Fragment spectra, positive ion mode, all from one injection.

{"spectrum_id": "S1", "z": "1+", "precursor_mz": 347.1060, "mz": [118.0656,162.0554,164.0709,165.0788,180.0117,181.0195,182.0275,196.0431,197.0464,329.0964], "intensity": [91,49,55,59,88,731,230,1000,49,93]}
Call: Ion C17H19N2O4S+, likely [M+H]+ of C17H18N2O4S; structure open. Estimated probability 0.73. RT 18.3 min.
Peak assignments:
  118.0656: C8H8N+
  162.0554: C9H8NO2+ (C8H11NO2S lost)
  164.0709: C9H10NO2+ (C8H9NO2S lost)
  180.0117: C8H6NO2S+ (C9H13NO2 lost)
  181.0195: C8H7NO2S+•
  182.0275: C8H8NO2S+ (C9H11NO2 lost)
  196.0431: C9H10NO2S+ (C8H9NO2 lost)
  329.0964: C17H17N2O3S+ (H2O lost)

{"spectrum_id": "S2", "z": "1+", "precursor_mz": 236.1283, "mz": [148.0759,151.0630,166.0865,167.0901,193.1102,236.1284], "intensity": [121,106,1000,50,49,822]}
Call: The ion is C13H18NO3+. Estimated probability 1.00. RT 18.3 min.
Peak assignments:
  148.0759: C9H10NO+ (C4H8O2 lost)
  151.0630: C8H9NO2+•
  166.0865: C9H12NO2+ (C4H6O lost)
  236.1284: C13H18NO3+ (precursor)

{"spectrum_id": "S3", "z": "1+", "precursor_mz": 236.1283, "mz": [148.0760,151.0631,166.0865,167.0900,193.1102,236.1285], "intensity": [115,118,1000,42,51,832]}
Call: The ion is C13H18NO3+. Estimated probability 1.00. RT 18.2 min.
Peak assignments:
  148.0760: C9H10NO+ (C4H8O2 lost)
  151.0631: C8H9NO2+•
  166.0865: C9H12NO2+ (C4H6O lost)
  236.1285: C13H18NO3+ (precursor)

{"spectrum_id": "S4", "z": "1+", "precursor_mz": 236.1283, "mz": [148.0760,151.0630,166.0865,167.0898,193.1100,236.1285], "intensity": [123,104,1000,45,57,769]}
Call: The ion is C13H18NO3+. Estimated probability 1.00. RT 18.3 min.
Peak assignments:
  148.0760: C9H10NO+ (C4H8O2 lost)
  151.0630: C8H9NO2+•
  166.0865: C9H12NO2+ (C4H6O lost)
  236.1285: C13H18NO3+ (precursor)

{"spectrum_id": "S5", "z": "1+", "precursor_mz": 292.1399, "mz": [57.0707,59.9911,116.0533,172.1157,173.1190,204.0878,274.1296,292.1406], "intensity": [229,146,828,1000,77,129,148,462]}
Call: The ion is C13H26NO2S2+. Estimated probability 1.00. RT 18.3 min.
Peak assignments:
  57.0707: C4H9+
  59.9911: CH2NS+
  116.0533: C5H10NS+ (C8H16O2S lost)
  172.1157: C9H18NS+ (C4H8O2S lost)
  204.0878: C9H18NS2+ (C4H8O2 lost)
  292.1406: C13H26NO2S2+ (precursor)

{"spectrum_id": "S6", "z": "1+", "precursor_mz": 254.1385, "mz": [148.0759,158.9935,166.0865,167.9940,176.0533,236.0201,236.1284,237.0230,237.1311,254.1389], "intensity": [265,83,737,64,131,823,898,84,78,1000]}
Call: Ion C13H20NO4+, likely [M+H]+ of C13H19NO4; structure open. Class: Benzene and substituted derivatives. Estimated probability 0.95. RT 18.0 min.
Peak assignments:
  148.0759: C9H10NO+ (C4H10O3 lost)
  166.0865: C9H12NO2+ (C4H8O2 lost)
  236.1284: C13H18NO3+ (H2O lost)
  254.1389: C13H20NO4+ (precursor)

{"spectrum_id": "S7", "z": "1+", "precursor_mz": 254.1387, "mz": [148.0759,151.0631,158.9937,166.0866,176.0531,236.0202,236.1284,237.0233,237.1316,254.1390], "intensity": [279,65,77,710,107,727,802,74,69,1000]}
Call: Ion C13H20NO4+, likely [M+H]+ of C13H19NO4; structure open. Class: Benzene and substituted derivatives. Estimated probability 0.95. RT 18.1 min.
Peak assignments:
  148.0759: C9H10NO+ (C4H10O3 lost)
  166.0866: C9H12NO2+ (C4H8O2 lost)
  236.1284: C13H18NO3+ (H2O lost)
  254.1390: C13H20NO4+ (precursor)

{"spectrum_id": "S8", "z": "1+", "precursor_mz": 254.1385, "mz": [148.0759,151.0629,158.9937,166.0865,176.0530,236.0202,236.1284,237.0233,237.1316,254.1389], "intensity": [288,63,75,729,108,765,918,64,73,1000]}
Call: Ion C13H20NO4+, likely [M+H]+ of C13H19NO4; structure open. Class: Benzene and substituted derivatives. Estimated probability 0.95. RT 18.0 min.
Peak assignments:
  148.0759: C9H10NO+ (C4H10O3 lost)
  166.0865: C9H12NO2+ (C4H8O2 lost)
  236.1284: C13H18NO3+ (H2O lost)
  254.1389: C13H20NO4+ (precursor)

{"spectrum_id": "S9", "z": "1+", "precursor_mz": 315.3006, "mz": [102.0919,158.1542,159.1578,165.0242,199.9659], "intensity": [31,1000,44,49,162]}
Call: The ion is C18H39N2O2+. Estimated probability 0.95. RT 18.0 min.
Peak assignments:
  158.1542: C9H20NO+ (C9H19NO lost)

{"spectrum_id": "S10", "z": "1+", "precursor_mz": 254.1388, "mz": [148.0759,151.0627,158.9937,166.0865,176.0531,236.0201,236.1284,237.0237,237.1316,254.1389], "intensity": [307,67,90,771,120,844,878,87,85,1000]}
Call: Ion C13H20NO4+, likely [M+H]+ of C13H19NO4; structure open. Estimated probability 0.95. RT 18.2 min.
Peak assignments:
  148.0759: C9H10NO+ (C4H10O3 lost)
  166.0865: C9H12NO2+ (C4H8O2 lost)
  236.1284: C13H18NO3+ (H2O lost)
  254.1389: C13H20NO4+ (precursor)

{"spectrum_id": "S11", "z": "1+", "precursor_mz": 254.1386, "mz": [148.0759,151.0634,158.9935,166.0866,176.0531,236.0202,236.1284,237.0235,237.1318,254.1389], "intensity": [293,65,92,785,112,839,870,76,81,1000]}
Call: Ion C13H20NO4+, likely [M+H]+ of C13H19NO4; structure open. Class: Benzene and substituted derivatives. Estimated probability 0.95. RT 18.0 min.
Peak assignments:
  148.0759: C9H10NO+ (C4H10O3 lost)
  166.0866: C9H12NO2+ (C4H8O2 lost)
  236.1284: C13H18NO3+ (H2O lost)
  254.1389: C13H20NO4+ (precursor)

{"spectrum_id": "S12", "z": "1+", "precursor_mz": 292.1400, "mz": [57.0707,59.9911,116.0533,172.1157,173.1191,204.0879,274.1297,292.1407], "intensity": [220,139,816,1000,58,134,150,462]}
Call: The ion is C13H26NO2S2+. Estimated probability 1.00. RT 18.3 min.
Peak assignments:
  57.0707: C4H9+
  59.9911: CH2NS+
  116.0533: C5H10NS+ (C8H16O2S lost)
  172.1157: C9H18NS+ (C4H8O2S lost)
  204.0879: C9H18NS2+ (C4H8O2 lost)
  274.1297: C13H24NOS2+ (H2O lost)
  292.1407: C13H26NO2S2+ (precursor)

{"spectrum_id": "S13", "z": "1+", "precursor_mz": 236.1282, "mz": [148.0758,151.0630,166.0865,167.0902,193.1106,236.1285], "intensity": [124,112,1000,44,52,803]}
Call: The ion is C13H18NO3+. Estimated probability 1.00. RT 18.1 min.
Peak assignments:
  148.0758: C9H10NO+ (C4H8O2 lost)
  151.0630: C8H9NO2+•
  166.0865: C9H12NO2+ (C4H6O lost)
  236.1285: C13H18NO3+ (precursor)

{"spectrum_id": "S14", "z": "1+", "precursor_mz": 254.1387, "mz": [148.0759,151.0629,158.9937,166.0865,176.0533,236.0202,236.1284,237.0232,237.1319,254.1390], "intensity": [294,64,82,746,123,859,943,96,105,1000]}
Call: Ion C13H20NO4+, likely [M+H]+ of C13H19NO4; structure open. Class: Benzene and substituted derivatives. Estimated probability 0.95. RT 18.2 min.
Peak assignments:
  148.0759: C9H10NO+ (C4H10O3 lost)
  166.0865: C9H12NO2+ (C4H8O2 lost)
  236.1284: C13H18NO3+ (H2O lost)
  254.1390: C13H20NO4+ (precursor)

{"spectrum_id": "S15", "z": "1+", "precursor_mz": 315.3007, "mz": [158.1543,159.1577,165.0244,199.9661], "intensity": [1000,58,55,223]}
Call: The ion is C18H39N2O2+. Estimated probability 0.95. RT 18.1 min.
Peak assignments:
  158.1543: C9H20NO+ (C9H19NO lost)

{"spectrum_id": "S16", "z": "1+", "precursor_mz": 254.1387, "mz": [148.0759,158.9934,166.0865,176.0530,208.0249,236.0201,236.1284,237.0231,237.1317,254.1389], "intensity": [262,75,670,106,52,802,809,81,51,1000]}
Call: Ion C13H20NO4+, likely [M+H]+ of C13H19NO4; structure open. Class: Benzene and substituted derivatives. Estimated probability 0.95. RT 18.1 min.
Peak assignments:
  148.0759: C9H10NO+ (C4H10O3 lost)
  166.0865: C9H12NO2+ (C4H8O2 lost)
  236.1284: C13H18NO3+ (H2O lost)
  254.1389: C13H20NO4+ (precursor)

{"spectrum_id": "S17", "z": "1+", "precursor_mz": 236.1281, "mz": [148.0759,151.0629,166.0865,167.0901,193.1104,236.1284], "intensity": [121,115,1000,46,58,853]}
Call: The ion is C13H18NO3+. Estimated probability 1.00. RT 18.0 min.
Peak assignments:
  148.0759: C9H10NO+ (C4H8O2 lost)
  151.0629: C8H9NO2+•
  166.0865: C9H12NO2+ (C4H6O lost)
  236.1284: C13H18NO3+ (precursor)

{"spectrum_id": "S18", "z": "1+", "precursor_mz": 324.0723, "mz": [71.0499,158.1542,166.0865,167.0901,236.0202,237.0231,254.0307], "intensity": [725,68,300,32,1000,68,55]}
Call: C15H18NO3S2+ fits the precursor and fragments; [M+H]+ of C15H17NO3S2. Structure not assigned. RT 18.3 min.
Peak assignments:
  71.0499: C4H7O+
  166.0865: C9H12NO2+ (C6H6OS2 lost)
  236.0202: C11H10NOS2+ (C4H8O2 lost)
  254.0307: C11H12NO2S2+ (C4H6O lost)

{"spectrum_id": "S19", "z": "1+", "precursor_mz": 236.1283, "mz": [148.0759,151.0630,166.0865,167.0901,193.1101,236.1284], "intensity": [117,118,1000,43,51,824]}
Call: The ion is C13H18NO3+. Estimated probability 1.00. RT 18.2 min.
Peak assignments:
  148.0759: C9H10NO+ (C4H8O2 lost)
  151.0630: C8H9NO2+•
  166.0865: C9H12NO2+ (C4H6O lost)
  236.1284: C13H18NO3+ (precursor)

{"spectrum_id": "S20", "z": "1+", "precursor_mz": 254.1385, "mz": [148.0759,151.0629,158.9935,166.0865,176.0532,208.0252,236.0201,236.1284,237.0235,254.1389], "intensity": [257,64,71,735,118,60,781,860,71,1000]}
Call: Ion C13H20NO4+, likely [M+H]+ of C13H19NO4; structure open. Class: Benzene and substituted derivatives. Estimated probability 0.95. RT 18.0 min.
Peak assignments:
  148.0759: C9H10NO+ (C4H10O3 lost)
  166.0865: C9H12NO2+ (C4H8O2 lost)
  236.1284: C13H18NO3+ (H2O lost)
  254.1389: C13H20NO4+ (precursor)

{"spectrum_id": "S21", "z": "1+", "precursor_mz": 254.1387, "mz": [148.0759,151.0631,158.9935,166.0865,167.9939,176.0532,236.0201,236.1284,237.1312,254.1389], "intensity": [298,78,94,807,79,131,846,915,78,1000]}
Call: Ion C13H20NO4+, likely [M+H]+ of C13H19NO4; structure open. Class: Benzene and substituted derivatives. Estimated probability 0.95. RT 18.1 min.
Peak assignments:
  148.0759: C9H10NO+ (C4H10O3 lost)
  166.0865: C9H12NO2+ (C4H8O2 lost)
  236.1284: C13H18NO3+ (H2O lost)
  254.1389: C13H20NO4+ (precursor)

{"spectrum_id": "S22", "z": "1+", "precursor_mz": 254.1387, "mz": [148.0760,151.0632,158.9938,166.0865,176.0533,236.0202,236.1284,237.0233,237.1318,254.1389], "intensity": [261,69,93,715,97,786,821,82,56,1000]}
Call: Ion C13H20NO4+, likely [M+H]+ of C13H19NO4; structure open. Class: Benzene and substituted derivatives. Estimated probability 0.95. RT 18.1 min.
Peak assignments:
  148.0760: C9H10NO+ (C4H10O3 lost)
  166.0865: C9H12NO2+ (C4H8O2 lost)
  236.1284: C13H18NO3+ (H2O lost)
  254.1389: C13H20NO4+ (precursor)

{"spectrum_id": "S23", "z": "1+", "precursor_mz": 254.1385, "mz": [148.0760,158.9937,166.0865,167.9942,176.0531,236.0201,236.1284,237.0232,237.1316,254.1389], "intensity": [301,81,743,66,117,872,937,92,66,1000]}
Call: Ion C13H20NO4+, likely [M+H]+ of C13H19NO4; structure open. Class: Benzene and substituted derivatives. Estimated probability 0.95. RT 18.0 min.
Peak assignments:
  148.0760: C9H10NO+ (C4H10O3 lost)
  166.0865: C9H12NO2+ (C4H8O2 lost)
  236.1284: C13H18NO3+ (H2O lost)
  254.1389: C13H20NO4+ (precursor)

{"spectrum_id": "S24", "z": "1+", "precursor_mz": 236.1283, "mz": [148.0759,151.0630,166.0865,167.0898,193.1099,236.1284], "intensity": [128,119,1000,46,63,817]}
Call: The ion is C13H18NO3+. Estimated probability 1.00. RT 18.1 min.
Peak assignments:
  148.0759: C9H10NO+ (C4H8O2 lost)
  151.0630: C8H9NO2+•
  166.0865: C9H12NO2+ (C4H6O lost)
  236.1284: C13H18NO3+ (precursor)

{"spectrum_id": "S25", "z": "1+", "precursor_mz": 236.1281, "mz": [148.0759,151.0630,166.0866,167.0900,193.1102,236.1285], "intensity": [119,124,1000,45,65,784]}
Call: The ion is C13H18NO3+. Estimated probability 1.00. RT 18.0 min.
Peak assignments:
  148.0759: C9H10NO+ (C4H8O2 lost)
  151.0630: C8H9NO2+•
  166.0866: C9H12NO2+ (C4H6O lost)
  236.1285: C13H18NO3+ (precursor)

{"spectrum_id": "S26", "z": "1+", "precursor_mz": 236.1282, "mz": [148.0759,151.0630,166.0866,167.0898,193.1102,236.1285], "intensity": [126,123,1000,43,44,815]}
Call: The ion is C13H18NO3+. Estimated probability 1.00. RT 18.2 min.
Peak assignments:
  148.0759: C9H10NO+ (C4H8O2 lost)
  151.0630: C8H9NO2+•
  166.0866: C9H12NO2+ (C4H6O lost)
  236.1285: C13H18NO3+ (precursor)

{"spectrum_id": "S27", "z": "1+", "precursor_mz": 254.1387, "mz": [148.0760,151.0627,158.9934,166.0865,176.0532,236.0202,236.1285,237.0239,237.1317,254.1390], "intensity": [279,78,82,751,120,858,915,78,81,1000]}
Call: Ion C13H20NO4+, likely [M+H]+ of C13H19NO4; structure open. Class: Benzene and substituted derivatives. Estimated probability 0.95. RT 18.2 min.
Peak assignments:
  148.0760: C9H10NO+ (C4H10O3 lost)
  166.0865: C9H12NO2+ (C4H8O2 lost)
  236.1285: C13H18NO3+ (H2O lost)
  254.1390: C13H20NO4+ (precursor)

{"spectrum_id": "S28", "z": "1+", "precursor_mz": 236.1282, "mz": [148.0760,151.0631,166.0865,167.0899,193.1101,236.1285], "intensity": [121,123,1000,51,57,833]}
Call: The ion is C13H18NO3+. Estimated probability 1.00. RT 18.1 min.
Peak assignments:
  148.0760: C9H10NO+ (C4H8O2 lost)
  151.0631: C8H9NO2+•
  166.0865: C9H12NO2+ (C4H6O lost)
  236.1285: C13H18NO3+ (precursor)

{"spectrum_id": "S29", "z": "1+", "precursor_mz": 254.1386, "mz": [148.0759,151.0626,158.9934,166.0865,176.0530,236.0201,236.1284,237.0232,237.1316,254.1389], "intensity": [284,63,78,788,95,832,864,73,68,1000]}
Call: Ion C13H20NO4+, likely [M+H]+ of C13H19NO4; structure open. Class: Benzene and substituted derivatives. Estimated probability 0.95. RT 18.2 min.
Peak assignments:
  148.0759: C9H10NO+ (C4H10O3 lost)
  166.0865: C9H12NO2+ (C4H8O2 lost)
  236.1284: C13H18NO3+ (H2O lost)
  254.1389: C13H20NO4+ (precursor)

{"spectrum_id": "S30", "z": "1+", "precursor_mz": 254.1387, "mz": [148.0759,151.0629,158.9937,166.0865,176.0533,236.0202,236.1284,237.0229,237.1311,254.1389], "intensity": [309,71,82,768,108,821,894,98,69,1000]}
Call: Ion C13H20NO4+, likely [M+H]+ of C13H19NO4; structure open. Class: Benzene and substituted derivatives. Estimated probability 0.95. RT 18.2 min.
Peak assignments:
  148.0759: C9H10NO+ (C4H10O3 lost)
  166.0865: C9H12NO2+ (C4H8O2 lost)
  236.1284: C13H18NO3+ (H2O lost)
  254.1389: C13H20NO4+ (precursor)

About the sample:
Source given for the study: environmental samples
Method: hydroxyl derivatization
Title: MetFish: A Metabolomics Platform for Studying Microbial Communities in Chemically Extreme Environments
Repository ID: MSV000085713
